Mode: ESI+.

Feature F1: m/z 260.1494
Peak: 243.123, Intensity: 65 "C12H19O5+" | Peak: 237.071, Intensity: 100 | Peak: 225.113, Intensity: 33 "C12H17O4+" | Peak: 219.061, Intensity: 52 | Peak: 207.138, Intensity: 37 | Peak: 207.102, Intensity: 47 "C12H15O3+" | Peak: 189.091, Intensity: 34 "C12H13O2+" | Peak: 161.096, Intensity: 35 "C11H13O+" | Peak: 99.044, Intensity: 52 "C5H7O2+" | Peak: 85.029, Intensity: 100 "C4H5O2+".
-> acylcarnitine; CAR 5:1;O; C12H21NO5; [M+H]+. Only the carbons, unsaturation and extra oxygens of the chain are known. RT = 119 s

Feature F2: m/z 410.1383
Peak: 333.090, Intensity: 16 "C16H17N2O4S+" | Peak: 259.075, Intensity: 10 "C10H15N2O4S+" | Peak: 191.085, Intensity: 9 | Peak: 189.070, Intensity: 11 | Peak: 174.058, Intensity: 36 "C7H12NO2S+" | Peak: 160.043, Intensity: 74 "C6H10NO2S+" | Peak: 148.076, Intensity: 15 "C9H10NO+" | Peak: 140.070, Intensity: 8 "C7H10NO2+" | Peak: 128.053, Intensity: 15 "C6H10NS+" | Peak: 106.065, Intensity: 100 "C7H8N+".
-> Ion C18H24N3O6S+, likely [M+H]+ of C18H23N3O6S; structure open. Likely class: Carboxylic acids and derivatives. RT = 84 s.
Possible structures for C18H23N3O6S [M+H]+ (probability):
7% CC(=O)N1C(C(NC(=O)C(N)c2ccccc2)C(=O)O)SC(C)(C)C1C(=O)O (in silico)
4% CC(=O)NC(C(=O)NC(C(=O)O)C1NC(C(=O)O)C(C)(C)S1)c1ccccc1 (in silico)
89% none of these

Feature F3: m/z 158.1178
Peak: 158.118, Intensity: 35 "C8H16NO2+ precursor" | Peak: 140.107, Intensity: 90 "C8H14NO+" | Peak: 128.951, Intensity: 28 | Peak: 125.003, Intensity: 53 | Peak: 106.992, Intensity: 29 | Peak: 97.101, Intensity: 51 "C7H13+" | Peak: 97.065, Intensity: 22 "C6H9O+" | Peak: 95.086, Intensity: 100 "C7H11+" | Peak: 56.050, Intensity: 23 "C3H6N+" | Peak: 55.055, Intensity: 18 "C4H7+".
-> The ion is C8H16NO2+. RT = 96 s

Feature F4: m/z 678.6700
Peak: 660.670, Intensity: 3 | Peak: 292.301, Intensity: 16 "C20H38N+" | Peak: 282.279, Intensity: 9 "C18H36NO+" | Peak: 265.272, Intensity: 15 | Peak: 264.268, Intensity: 100 "C18H34N+" | Peak: 252.268, Intensity: 9 "C17H34N+" | Peak: 117.091, Intensity: 3 | Peak: 60.045, Intensity: 14 "C2H6NO+" | Peak: 59.050, Intensity: 21 "C3H7O+" | Peak: 57.034, Intensity: 3.
-> Ion C44H88NO3+, likely [M+H]+ of C44H87NO3; structure open. Likely class: Sphingolipids. RT = 448 s

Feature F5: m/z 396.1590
Peak: 379.132, Intensity: 17 "C18H23N2O5S+" | Peak: 333.090, Intensity: 56 "C16H17N2O4S+" | Peak: 247.108, Intensity: 19 "C13H15N2O3+" | Peak: 237.124, Intensity: 39 "C12H17N2O3+" | Peak: 220.097, Intensity: 34 "C12H14NO3+" | Peak: 201.066, Intensity: 30 "C11H9N2O2+" | Peak: 192.102, Intensity: 73 "C11H14NO2+" | Peak: 160.043, Intensity: 61 "C6H10NO2S+" | Peak: 141.066, Intensity: 18 "C6H9N2O2+" | Peak: 106.065, Intensity: 100 "C7H8N+".
-> Ion C18H26N3O5S+, likely [M+H]+ of C18H25N3O5S; structure open. Likely class: Carboxylic acids and derivatives. RT = 130 s.
Possible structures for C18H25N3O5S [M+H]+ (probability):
22% CCOC(=O)C(NC(=O)C(N)c1ccccc1)C1NC(C(=O)O)C(C)(C)S1 (in silico)
78% none of these

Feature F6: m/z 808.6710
Peak: 628.603, Intensity: 7 "C42H78NO2+" | Peak: 282.278, Intensity: 8 "C18H36NO+" | Peak: 265.272, Intensity: 15 | Peak: 264.268, Intensity: 100 "C18H34N+" | Peak: 252.268, Intensity: 12 "C17H34N+" | Peak: 109.101, Intensity: 4 "C8H13+" | Peak: 95.086, Intensity: 6 "C7H11+" | Peak: 87.044, Intensity: 4 "C4H7O2+" | Peak: 81.070, Intensity: 4 "C6H9+" | Peak: 59.050, Intensity: 4 "C3H7O+".
-> Ion C48H90NO8+, likely [M+H-H2O]+ of C48H91NO9; structure open. Likely class: Sphingolipids. RT = 351 s

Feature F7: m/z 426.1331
Peak: 333.089, Intensity: 27 "C16H17N2O4S+" | Peak: 267.098, Intensity: 43 "C12H15N2O5+" | Peak: 250.071, Intensity: 42 "C12H12NO5+" | Peak: 222.076, Intensity: 26 "C11H12NO4+" | Peak: 201.066, Intensity: 17 "C11H9N2O2+" | Peak: 171.040, Intensity: 15 "C6H7N2O4+" | Peak: 160.043, Intensity: 65 "C6H10NO2S+" | Peak: 146.060, Intensity: 18 "C9H8NO+" | Peak: 106.065, Intensity: 100 "C7H8N+" | Peak: 70.066, Intensity: 17 "C4H8N+".
-> Ion C18H24N3O7S+, likely [M+H]+ of C18H23N3O7S; structure open. RT = 113 s.
Possible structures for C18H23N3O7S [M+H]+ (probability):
22% CC1(C)SC(C(NC(=O)C(N)c2ccccc2)C(=O)OCC(=O)O)NC1C(=O)O (in silico)
78% none of these

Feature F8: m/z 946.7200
Peak: 675.660, Intensity: 3 | Peak: 605.609, Intensity: 4 | Peak: 604.602, Intensity: 10 "C40H78NO2+" | Peak: 586.596, Intensity: 4 | Peak: 282.279, Intensity: 14 "C18H36NO+" | Peak: 265.272, Intensity: 17 | Peak: 264.269, Intensity: 100 "C18H34N+" | Peak: 252.268, Intensity: 6 "C17H34N+" | Peak: 236.238, Intensity: 5 "C16H30N+" | Peak: 81.070, Intensity: 3.
-> Ion C52H100NO13+, likely [M+H]+ of C52H99NO13; structure open. Likely class: Sphingolipids. RT = 385 s

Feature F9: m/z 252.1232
Peak: 210.113, Intensity: 9 "C11H16NO3+" | Peak: 206.081, Intensity: 4 "C11H12NO3+" | Peak: 193.086, Intensity: 7 "C11H13O3+" | Peak: 179.090, Intensity: 6 | Peak: 178.086, Intensity: 52 "C10H12NO2+" | Peak: 151.076, Intensity: 3 "C9H11O2+" | Peak: 149.060, Intensity: 13 | Peak: 137.079, Intensity: 9 | Peak: 136.076, Intensity: 100 "C8H10NO+ tyrosine immonium" | Peak: 59.050, Intensity: 4.
-> Level 2: C13H17NO4 | [M+H]+ | O=C(C)NC(Cc1ccc(O)cc1)C(=O)OCC Stereochemistry is not determined. (Organic acids and derivatives > Carboxylic acids and derivatives). RT = 130 s

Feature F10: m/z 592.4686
Peak: 592.470, Intensity: 9 "C32H67NO6P+ precursor" | Peak: 184.073, Intensity: 14 "C5H15NO4P+" | Peak: 125.000, Intensity: 6 "C2H6O4P+" | Peak: 105.111, Intensity: 4 | Peak: 104.107, Intensity: 100 "C5H14NO+" | Peak: 89.060, Intensity: 3 | Peak: 86.097, Intensity: 11 "C5H12N+" | Peak: 71.086, Intensity: 3 | Peak: 60.081, Intensity: 4 | Peak: 59.050, Intensity: 5.
-> [M+H]+ of C32H66NO6P. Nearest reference: LPC O-24:1; the fit is partial. The chain is known only by its carbons and double bonds. RT = 307 s

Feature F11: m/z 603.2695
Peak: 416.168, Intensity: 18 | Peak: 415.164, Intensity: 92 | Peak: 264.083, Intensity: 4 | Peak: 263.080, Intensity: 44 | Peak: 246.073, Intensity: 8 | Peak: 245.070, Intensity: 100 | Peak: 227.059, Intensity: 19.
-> Not annotated. RT = 139 s

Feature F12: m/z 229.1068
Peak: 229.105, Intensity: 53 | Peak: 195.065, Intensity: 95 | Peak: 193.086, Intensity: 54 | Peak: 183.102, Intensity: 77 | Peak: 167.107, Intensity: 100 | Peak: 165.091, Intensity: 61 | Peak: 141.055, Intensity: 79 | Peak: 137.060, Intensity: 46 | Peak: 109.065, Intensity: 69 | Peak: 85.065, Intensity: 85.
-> Unassigned. RT = 85 s

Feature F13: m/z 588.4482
Peak: 333.278, Intensity: 20 | Peak: 289.252, Intensity: 13 "C20H33O+" | Peak: 177.112, Intensity: 15 | Peak: 165.091, Intensity: 23 "C10H13O2+" | Peak: 133.086, Intensity: 62 | Peak: 121.065, Intensity: 34 "C8H9O+" | Peak: 89.060, Intensity: 100 | Peak: 85.101, Intensity: 21 "C6H13+" | Peak: 71.086, Intensity: 28 "C5H11+" | Peak: 57.070, Intensity: 36 "C4H9+".
-> The ion is C32H62NO8+. RT = 301 s

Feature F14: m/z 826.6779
Peak: 628.603, Intensity: 9 "C42H78NO2+" | Peak: 282.279, Intensity: 7 "C18H36NO+" | Peak: 265.272, Intensity: 15 | Peak: 264.268, Intensity: 100 "C18H34N+" | Peak: 262.253, Intensity: 23 "C18H32N+" | Peak: 252.269, Intensity: 14 "C17H34N+" | Peak: 109.101, Intensity: 4 | Peak: 95.086, Intensity: 5 "C7H11+" | Peak: 81.070, Intensity: 4 "C6H9+" | Peak: 67.055, Intensity: 4.
-> Ion C48H92NO9+, likely [M+H]+ of C48H91NO9; structure open. Likely class: Sphingolipids. RT = 357 s

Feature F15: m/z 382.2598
Peak: 382.259, Intensity: 100 "C21H36NO5+ precursor" | Peak: 308.221, Intensity: 5 "C18H30NO3+" | Peak: 291.215, Intensity: 7 | Peak: 290.211, Intensity: 34 "C18H28NO2+" | Peak: 267.120, Intensity: 2 | Peak: 262.216, Intensity: 2 "C17H28NO+" | Peak: 215.129, Intensity: 2 "C11H19O4+" | Peak: 149.060, Intensity: 2 "C9H9O2+" | Peak: 123.042, Intensity: 2 | Peak: 99.044, Intensity: 2 "C5H7O2+".
-> Tentative composition C21H36NO5+. RT = 154 s

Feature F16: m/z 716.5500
Peak: 264.269, Intensity: 38 "C18H34N+" | Peak: 177.112, Intensity: 14 "C8H17O4+" | Peak: 133.086, Intensity: 56 "C6H13O3+" | Peak: 117.091, Intensity: 8 "C6H13O2+" | Peak: 89.060, Intensity: 100 "C4H9O2+" | Peak: 87.044, Intensity: 10 "C4H7O2+" | Peak: 85.101, Intensity: 25 "C6H13+" | Peak: 73.065, Intensity: 9 "C4H9O+" | Peak: 71.086, Intensity: 34 "C5H11+" | Peak: 57.070, Intensity: 31 "C4H9+".
-> The ion is C36H78NO12+. Likely class: Organooxygen compounds. RT = 295 s

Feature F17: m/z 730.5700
Peak: 184.074, Intensity: 100 "C5H15NO4P+" | Peak: 177.113, Intensity: 13 | Peak: 133.086, Intensity: 42 | Peak: 117.092, Intensity: 10 "C6H13O2+" | Peak: 89.060, Intensity: 77 | Peak: 87.044, Intensity: 24 "C4H7O2+" | Peak: 85.101, Intensity: 14 "C6H13+" | Peak: 71.086, Intensity: 27 "C5H11+" | Peak: 59.050, Intensity: 16 "C3H7O+" | Peak: 57.070, Intensity: 24 "C4H9+".
-> Precursor ion composition C41H81NO7P+; no structure assigned. RT = 315 s

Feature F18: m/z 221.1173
Peak: 221.117, Intensity: 100 "C13H17O3+ precursor" | Peak: 178.123, Intensity: 15 | Peak: 175.112, Intensity: 16 "C12H15O+" | Peak: 175.028, Intensity: 25 | Peak: 161.096, Intensity: 60 "C11H13O+" | Peak: 145.065, Intensity: 35 "C10H9O+" | Peak: 133.065, Intensity: 16 "C9H9O+" | Peak: 105.034, Intensity: 33 "C7H5O+" | Peak: 59.050, Intensity: 30 "C3H7O+" | Peak: 58.066, Intensity: 15.
-> The ion is C13H17O3+. RT = 159 s

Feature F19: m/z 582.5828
Peak: 565.577, Intensity: 42 | Peak: 564.570, Intensity: 100 "C37H74NO2+" | Peak: 298.310, Intensity: 35 "C19H40NO+" | Peak: 284.294, Intensity: 57 "C18H38NO+" | Peak: 282.276, Intensity: 37 | Peak: 281.296, Intensity: 20 | Peak: 270.280, Intensity: 20 "C17H36NO+" | Peak: 266.284, Intensity: 36 "C18H36N+" | Peak: 95.086, Intensity: 25 "C7H11+" | Peak: 60.045, Intensity: 37 "C2H6NO+".
-> Ion C37H76NO3+, likely [M+H]+ of C37H75NO3; structure open. Likely class: Sphingolipids. RT = 420 s

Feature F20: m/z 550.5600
Peak: 532.543, Intensity: 19 "C36H70NO+" | Peak: 296.258, Intensity: 12 "C18H34NO2+" | Peak: 295.275, Intensity: 8 | Peak: 285.298, Intensity: 8 | Peak: 284.295, Intensity: 38 "C18H38NO+" | Peak: 282.280, Intensity: 17 "C18H36NO+" | Peak: 267.287, Intensity: 17 | Peak: 266.284, Intensity: 100 "C18H36N+" | Peak: 95.086, Intensity: 8 "C7H11+" | Peak: 69.070, Intensity: 9 "C5H9+".
-> The ion is C36H72NO2+. RT = 361 s.
Possible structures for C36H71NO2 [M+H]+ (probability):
5% N-[(E,2S,3R)-3-hydroxyoctadec-4-en-2-yl]octadecanamide, CCCCCCCCCCCCCC=CC(O)C(C)NC(=O)CCCCCCCCCCCCCCCCC
5% N-[(Z)-18-hydroxyoctadec-9-enyl]octadecanamide, CCCCCCCCCCCCCCCCCC(=O)NCCCCCCCCC=CCCCCCCCCO
90% none of these

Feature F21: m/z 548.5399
Peak: 548.540, Intensity: 3 "C36H70NO2+ precursor" | Peak: 282.279, Intensity: 11 "C18H36NO+" | Peak: 265.272, Intensity: 17 | Peak: 264.268, Intensity: 100 "C18H34N+" | Peak: 252.269, Intensity: 9 "C17H34N+" | Peak: 237.241, Intensity: 3 | Peak: 236.237, Intensity: 22 "C16H30N+" | Peak: 82.065, Intensity: 5 "C5H8N+" | Peak: 71.086, Intensity: 3 | Peak: 57.070, Intensity: 3.
-> The ion is C36H70NO2+. Likely class: Sphingolipids. RT = 336 s

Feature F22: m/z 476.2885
Peak: 441.248, Intensity: 62 "C23H37O8+" | Peak: 271.153, Intensity: 57 "C14H23O5+" | Peak: 253.143, Intensity: 100 "C14H21O4+" | Peak: 245.138, Intensity: 62 "C12H21O5+" | Peak: 227.128, Intensity: 91 "C12H19O4+" | Peak: 151.112, Intensity: 57 "C10H15O+" | Peak: 133.101, Intensity: 80 "C10H13+" | Peak: 125.096, Intensity: 68 "C8H13O+" | Peak: 109.101, Intensity: 53 "C8H13+" | Peak: 107.086, Intensity: 43 "C8H11+".
-> Ion C23H42NO9+, likely [M+NH4]+ of C23H38O9; structure open. RT = 198 s

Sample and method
Organism: Homo sapiens
Acquired on: Q Exactive
Sample: time: day 2; method: C18 reverse phase, positive ESI, Q Exactive; extract: ethanol-water (9:1); material: feces
